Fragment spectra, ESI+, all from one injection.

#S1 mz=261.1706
STRONG at m/z 131.048 [C9H7O+].
WEAK at m/z 103.054 [C8H7+]	202.122 [C13H16NO+]	132.052	114.102 [C5H12N3+]	201.138 [C13H17N2+]	261.172 [C14H21N4O+ (precursor)].
Ion C14H21N4O+, likely [M+H]+ of C14H20N4O; structure open. Likely class: Cinnamic acids and derivatives. RT = 221 s.
Chance of each structure for C14H20N4O [M+H]+: N-[4-(diaminomethylideneamino)butyl]-3-phenylprop-2-enamide, N=C(N)NCCCCNC(=O)C=Cc1ccccc1 (in silico): 0.23; none of these: 0.77

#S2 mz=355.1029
STRONG at m/z 163.038 [C9H7O3+].
WEAK at m/z 135.044 [C8H7O2+]	164.042	195.089	145.028 [C9H5O2+].
Chlorogenic Acid, C16H18O9, [M+H]+, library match (level 2). SMILES c1cc(C=CC(=O)OC2CC(O)(C(=O)O)CC(O)C2O)cc(O)c1O Could also be Cryptochlorogenic acid (O=C(C=Cc1ccc(O)c(O)c1)OC1C(O)CC(O)(C(=O)O)CC1O). (Organic oxygen compounds > Organooxygen compounds). RT = 129 s

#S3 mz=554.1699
STRONG at m/z 250.109 [C13H16NO4+]	205.051 [C11H9O4+]	262.109 [C14H16NO4+]	177.055 [C10H9O3+]	217.051	123.045 [C7H7O2+]	189.055 [C11H9O3+].
WEAK at m/z 311.094	384.144 [C21H22NO6+]	339.088	251.112	263.111	153.019 [C7H5O4+]	206.053	554.171	163.039	165.056	178.058	147.046	139.039	312.094	190.057	385.151	175.037	161.060.
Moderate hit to Purines I-IV gallate, Oc1cc(O)c(C2CCC(=O)N2CC)c2c1CC(OC(=O)c1cc(O)c(O)c(O)c1)C(c1ccc(O)c(O)c1)O2; C28H27NO11 as [M+H]+. The formula is firmer than the structure. RT = 244 s

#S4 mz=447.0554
STRONG at m/z 277.034 [C13H9O7+]	259.023 [C13H7O6+].
WEAK at m/z 278.036	153.019 [C7H5O4+]	303.009	231.028 [C12H7O5+]	163.036	127.035	215.039	304.019.
Composition C20H15O12+; not identified further. Likely class: Tannins. RT = 143 s

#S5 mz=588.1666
STRONG at m/z 333.094 [C17H17O7+]	139.037 [C7H7O3+]	315.083	165.052 [C9H9O3+]	153.016	485.105 [C24H21O11+]	181.046	334.097.
WEAK at m/z 177.053 [C10H9O3+]	486.107	205.046	163.037 [C9H7O3+]	166.055	316.087	262.102	250.106 [C13H16NO4+]	193.046	153.048	189.053	297.076	335.102.
Composition C28H30NO13+; not identified further. RT = 171 s

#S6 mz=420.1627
STRONG at m/z 165.053 [C9H9O3+]	317.099 [C17H17O6+].
WEAK at m/z 123.043 [C7H7O2+]	207.063 [C11H11O4+]	318.102	166.057	147.041	195.064 [C10H11O4+]	153.050	177.054.
Composition C21H26NO8+; not identified further. RT = 167 s

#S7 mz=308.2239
STRONG at m/z 308.224 [C18H30NO3+ (precursor)]	290.214 [C18H28NO2+].
WEAK at m/z 291.217	262.219 [C17H28NO+]	179.131	122.058 [C7H8NO+]	192.139 [C12H18NO+]	206.159	220.174.
Ion C18H30NO3+, likely [M+H]+ of C18H29NO3; structure open. RT = 281 s.
Chance of each structure for C18H29NO3 [M+H]+: 1-hydroxy-12-(5-hydroxy-6-methylpyridin-2-yl)dodecan-6-one, Cc1nc(CCCCCCC(=O)CCCCCO)ccc1O: 0.06; 12-(4-hydroxyanilino)dodecanoic acid, O=C(O)CCCCCCCCCCCNc1ccc(O)cc1: 0.04; O=C(O)CC1(CN2CC3(CCCCC3)CC2=O)CCCCC1: 0.03; none of these: 0.87

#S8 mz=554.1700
STRONG at m/z 250.108 [C13H16NO4+]	205.051 [C11H9O4+]	177.055 [C10H9O3+].
WEAK at m/z 262.109 [C14H16NO4+]	251.111	384.145 [C21H22NO6+]	206.055	189.056	311.096	217.050	123.044 [C7H7O2+]	153.018 [C7H5O4+]	178.060	139.040	163.039	339.086	165.052.
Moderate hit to Purines I-IV gallate, CCN1C(=O)CCC1c1c(O)cc(O)c2c1OC(c1ccc(O)c(O)c1)C(OC(=O)c1cc(O)c(O)c(O)c1)C2; C28H27NO11 as [M+H]+. The formula is firmer than the structure. RT = 239 s

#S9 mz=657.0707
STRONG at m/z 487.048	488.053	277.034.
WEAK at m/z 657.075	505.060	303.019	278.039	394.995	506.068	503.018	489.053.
Ion C27H22NaO18+, likely [M+Na]+ of C27H22O18; structure open. Likely class: Tannins. RT = 145 s.
Chance of each structure for C27H22O18 [M+Na]+: Corilagin, O=C(OC1OC2COC(=O)c3cc(O)c(O)c(O)c3-c3c(cc(O)c(O)c3O)C(=O)OC(C2O)C1O)c1cc(O)c(O)c(O)c1: 0.11; O=C(OC(C(=O)CO)C1OC(=O)c2cc(O)c(O)c(O)c2-c2c(cc(O)c(O)c2O)C(=O)OCC1O)c1cc(O)c(O)c(O)c1: 0.08; sanguiin h4, O=C(OC1OC(CO)C(O)C2OC(=O)c3cc(O)c(O)c(O)c3-c3c(cc(O)c(O)c3O)C(=O)OC12)c1cc(O)c(O)c(O)c1: 0.06; Strictinin, O=C(OC1OC2COC(=O)c3cc(O)c(O)c(O)c3-c3c(cc(O)c(O)c3O)C(=O)OC2C(O)C1O)c1cc(O)c(O)c(O)c1: 0.04; Phyllanemblinin B, O=C(OC1OC(CO)C2OC(=O)c3cc(O)c(O)c(O)c3-c3c(cc(O)c(O)c3O)C(=O)OC1C2O)c1cc(O)c(O)c(O)c1: 0.04; none of these: 0.67

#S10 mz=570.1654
STRONG at m/z 262.109 [C14H16NO4+]	205.051	250.109 [C13H16NO4+]	177.056 [C10H9O3+]	139.041	217.050 [C12H9O4+]	327.090 [C11H19O11+]	165.055 [C9H9O3+]	400.141 [C21H22NO7+]	189.056 [C11H9O3+]	355.084	238.110	153.019 [C7H5O4+].
WEAK at m/z 227.071	195.088	301.111	395.114	263.109	251.115	356.094	206.055	163.040 [C9H7O3+]	328.087	218.054	107.050	175.043	359.119	219.100	151.043	158.082	401.144	191.074	207.057	360.123	175.111	361.117.
Level 3: C28H27NO12 | [M+H]+ | Purines V-VIII gallate or isomer | CCN1C(=O)CCC1c1c(O)cc(O)c2c1OC(c1cc(O)c(O)c(O)c1)C(OC(=O)c1cc(O)c(O)c(O)c1)C2. RT = 230 s

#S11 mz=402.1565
STRONG at m/z 177.055 [C10H9O3+]	205.049 [C11H9O4+]	250.108 [C13H16NO4+].
WEAK at m/z 123.044 [C7H7O2+]	262.110 [C14H16NO4+]	178.059	206.052	311.093 [C18H15O5+]	163.038 [C9H7O3+]	217.050	384.145 [C21H22NO6+]	251.110	189.054 [C11H9O3+]	201.052	175.038 [C10H7O3+].
[M+H]+, C21H23NO7, CCN1C(=O)CCC1c1c(O)cc(O)c2c1OC(c1ccc(O)c(O)c1)C(O)C2, Puerins I-IV [level 2]. Compound class: Phenylpropanoids and polyketides > Flavonoids. RT = 225 s

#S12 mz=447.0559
STRONG at m/z 277.034 [C13H9O7+]	259.023 [C13H7O6+].
WEAK at m/z 278.036	303.013	231.028 [C12H7O5+]	153.018 [C7H5O4+]	260.026	304.017	276.024	275.016	127.040.
Composition C20H15O12+; not identified further. Likely class: Tannins. RT = 144 s

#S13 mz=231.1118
STRONG at m/z 158.095 [C11H12N+]	143.072	168.079 [C12H10N+].
WEAK at m/z 130.063 [C9H8N+ indolylmethyl (quinolinium)]	156.082 [C11H10N+]	159.098	144.080 [C10H10N+]	154.064 [C11H8N+]	157.090	169.087	214.087 [C13H12NO2+]	117.058	146.055	118.064 [C8H8N+]	172.072	146.031.
Putatively Tetrahydroharman-3-carboxylic acid (C13H14N2O2, [M+H]+): C1c2c([nH]c3ccccc23)C(C)NC1C(=O)O. Compound class: Harmala alkaloids. RT = 158 s

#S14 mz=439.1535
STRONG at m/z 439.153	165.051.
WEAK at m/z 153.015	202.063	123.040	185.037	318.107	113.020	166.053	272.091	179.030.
Unassigned. RT = 178 s

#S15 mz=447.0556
STRONG at m/z 277.034 [C13H9O7+]	259.024 [C13H7O6+].
WEAK at m/z 303.014	278.038	231.028 [C12H7O5+]	260.026	276.023	153.018	304.017	215.030.
Composition C20H15O12+; not identified further. Likely class: Tannins. RT = 146 s

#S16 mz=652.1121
STRONG at m/z 277.034 [C13H9O7+]	303.013.
WEAK at m/z 487.047	278.036	394.992	465.066	153.018 [C7H5O4+].
Formula C27H22O18, ion [M+NH4]+. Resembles Corilagin (O=C(OC1OC2COC(=O)c3cc(O)c(O)c(O)c3-c3c(cc(O)c(O)c3O)C(=O)OC(C2O)C1O)c1cc(O)c(O)c(O)c1) but not peak for peak; possibly an isomer. RT = 151 s

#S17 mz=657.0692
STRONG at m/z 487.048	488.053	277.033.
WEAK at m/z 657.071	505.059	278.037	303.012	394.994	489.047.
Ion C27H22NaO18+, likely [M+Na]+ of C27H22O18; structure open. RT = 146 s.
Chance of each structure for C27H22O18 [M+Na]+: Corilagin, O=C(OC1OC2COC(=O)c3cc(O)c(O)c(O)c3-c3c(cc(O)c(O)c3O)C(=O)OC(C2O)C1O)c1cc(O)c(O)c(O)c1: 0.11; O=C(OC(C(=O)CO)C1OC(=O)c2cc(O)c(O)c(O)c2-c2c(cc(O)c(O)c2O)C(=O)OCC1O)c1cc(O)c(O)c(O)c1: 0.08; sanguiin h4, O=C(OC1OC(CO)C(O)C2OC(=O)c3cc(O)c(O)c(O)c3-c3c(cc(O)c(O)c3O)C(=O)OC12)c1cc(O)c(O)c(O)c1: 0.06; Strictinin, O=C(OC1OC2COC(=O)c3cc(O)c(O)c(O)c3-c3c(cc(O)c(O)c3O)C(=O)OC2C(O)C1O)c1cc(O)c(O)c(O)c1: 0.04; Phyllanemblinin B, O=C(OC1OC(CO)C2OC(=O)c3cc(O)c(O)c(O)c3-c3c(cc(O)c(O)c3O)C(=O)OC1C2O)c1cc(O)c(O)c(O)c1: 0.04; none of these: 0.67

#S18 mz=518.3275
STRONG at m/z 184.074	104.107 [C5H14NO+]	518.329 [C26H49NO7P+ (precursor)].
WEAK at m/z 125.000 [C2H6O4P+]	335.259 [C21H35O3+]	500.321	185.074	86.097 [C5H12N+].
LPC 18:3, C26H48NO7P, [M+H]+; lysophosphatidylcholine by its class-specific fragments. RT = 391 s

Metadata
Source given for the study: food fermentation metagenome
MS platform: maXis
Method: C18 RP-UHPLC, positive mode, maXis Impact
Extract: ethanol
Data set: GFOP - Food - Plate6 chocolate tea egg
Accession: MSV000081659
